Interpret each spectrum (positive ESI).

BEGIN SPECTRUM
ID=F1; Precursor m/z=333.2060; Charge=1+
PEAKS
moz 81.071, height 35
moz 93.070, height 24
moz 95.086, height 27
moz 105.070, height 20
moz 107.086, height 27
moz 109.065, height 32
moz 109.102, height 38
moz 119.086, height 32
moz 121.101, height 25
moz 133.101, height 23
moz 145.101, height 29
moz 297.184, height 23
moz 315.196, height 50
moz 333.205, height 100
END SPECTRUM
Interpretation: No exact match. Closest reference: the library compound, CC1CCC2(CO)C(C(=O)O)=CCCC2C1(C)CCC(CO)CCO ([M+H-2H2O]+ 319.2268), shifted by +13.9793 (+O -H2). That gives C20H29O4+. Most simply CH2 oxidized to a carbonyl, position undetermined. The formula is firmer than the structure. Eluted at 575 s.
Peak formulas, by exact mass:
81.071 C6H9+
93.070 C7H9+
95.086 C7H11+
105.070 C8H9+
107.086 C8H11+
109.065 C7H9O+
109.102 C8H13+
119.086 C9H11+
121.101 C9H13+
133.101 C10H13+
145.101 C11H13+
315.196 C20H27O3+
333.205 C20H29O4+ (precursor)

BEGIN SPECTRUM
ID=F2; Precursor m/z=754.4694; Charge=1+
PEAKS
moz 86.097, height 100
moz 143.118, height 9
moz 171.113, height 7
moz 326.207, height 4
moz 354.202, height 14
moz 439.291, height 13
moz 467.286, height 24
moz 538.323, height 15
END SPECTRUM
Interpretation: Unassigned. Eluted at 547 s.

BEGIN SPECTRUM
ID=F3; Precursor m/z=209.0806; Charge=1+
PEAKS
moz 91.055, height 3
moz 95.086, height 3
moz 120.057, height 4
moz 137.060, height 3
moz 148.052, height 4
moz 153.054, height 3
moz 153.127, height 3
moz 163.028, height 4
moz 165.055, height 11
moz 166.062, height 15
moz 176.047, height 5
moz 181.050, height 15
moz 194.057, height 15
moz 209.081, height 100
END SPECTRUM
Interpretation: Composition C11H13O4+; not identified further. (p = 1.00). Eluted at 566 s.
Peak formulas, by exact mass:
91.055 C7H7+
95.086 C7H11+
120.057 C8H8O+•
137.060 C8H9O2+
148.052 C9H8O2+•
153.054 C8H9O3+
165.055 C9H9O3+
166.062 C9H10O3+•
176.047 C10H8O3+•
181.050 C9H9O4+
194.057 C10H10O4+•
209.081 C11H13O4+ (precursor)

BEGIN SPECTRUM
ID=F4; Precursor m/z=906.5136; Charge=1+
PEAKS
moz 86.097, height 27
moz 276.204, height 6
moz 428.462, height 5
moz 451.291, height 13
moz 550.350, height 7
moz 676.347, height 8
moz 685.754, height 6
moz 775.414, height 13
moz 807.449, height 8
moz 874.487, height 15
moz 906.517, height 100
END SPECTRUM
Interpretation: No confident match or formula. Eluted at 569 s.

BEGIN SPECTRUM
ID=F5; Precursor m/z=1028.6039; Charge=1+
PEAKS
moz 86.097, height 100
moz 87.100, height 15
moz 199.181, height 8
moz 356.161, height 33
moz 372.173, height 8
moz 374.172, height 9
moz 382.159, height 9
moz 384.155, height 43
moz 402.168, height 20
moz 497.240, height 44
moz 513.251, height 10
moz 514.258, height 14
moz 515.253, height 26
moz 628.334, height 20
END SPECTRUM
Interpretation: Unknown. Eluted at 568 s.

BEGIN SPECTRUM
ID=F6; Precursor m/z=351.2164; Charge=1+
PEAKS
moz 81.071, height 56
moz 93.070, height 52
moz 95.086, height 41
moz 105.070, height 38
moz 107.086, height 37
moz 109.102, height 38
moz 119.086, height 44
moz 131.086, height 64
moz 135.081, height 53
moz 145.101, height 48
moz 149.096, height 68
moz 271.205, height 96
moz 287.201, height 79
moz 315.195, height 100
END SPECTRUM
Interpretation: Likely formula C20H30O5 ([M+H]+, ion C20H31O5+). (p = 0.83). Eluted at 573 s.
Peak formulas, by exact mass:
81.071 C6H9+
93.070 C7H9+
95.086 C7H11+
105.070 C8H9+
107.086 C8H11+
109.102 C8H13+
119.086 C9H11+
131.086 C10H11+
135.081 C9H11O+
145.101 C11H13+
149.096 C10H13O+
271.205 C19H27O+
287.201 C19H27O2+
315.195 C20H27O3+

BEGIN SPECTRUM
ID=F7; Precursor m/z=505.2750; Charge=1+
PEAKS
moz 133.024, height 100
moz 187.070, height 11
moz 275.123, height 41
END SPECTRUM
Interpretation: No confident match or formula. Eluted at 545 s.

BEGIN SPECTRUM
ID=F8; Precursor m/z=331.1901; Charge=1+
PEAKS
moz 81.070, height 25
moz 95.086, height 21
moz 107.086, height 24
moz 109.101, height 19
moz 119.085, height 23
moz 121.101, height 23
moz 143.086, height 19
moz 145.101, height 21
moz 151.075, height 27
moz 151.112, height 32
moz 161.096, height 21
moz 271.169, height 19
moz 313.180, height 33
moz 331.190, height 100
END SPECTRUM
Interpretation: Composition C20H27O4+; not identified further. (p = 1.00). Eluted at 569 s.
Peak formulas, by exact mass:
81.070 C6H9+
95.086 C7H11+
107.086 C8H11+
109.101 C8H13+
119.085 C9H11+
121.101 C9H13+
143.086 C11H11+
145.101 C11H13+
151.075 C9H11O2+
151.112 C10H15O+
161.096 C11H13O+
271.169 C18H23O2+
313.180 C20H25O3+
331.190 C20H27O4+ (precursor)

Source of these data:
Source given for the study: environmental samples
Instrument: Q Exactive
Preparation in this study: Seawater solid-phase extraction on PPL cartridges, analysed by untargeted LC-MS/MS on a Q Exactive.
Extract: PPL solid-phase extraction
Material: coastal sea water DOM
Data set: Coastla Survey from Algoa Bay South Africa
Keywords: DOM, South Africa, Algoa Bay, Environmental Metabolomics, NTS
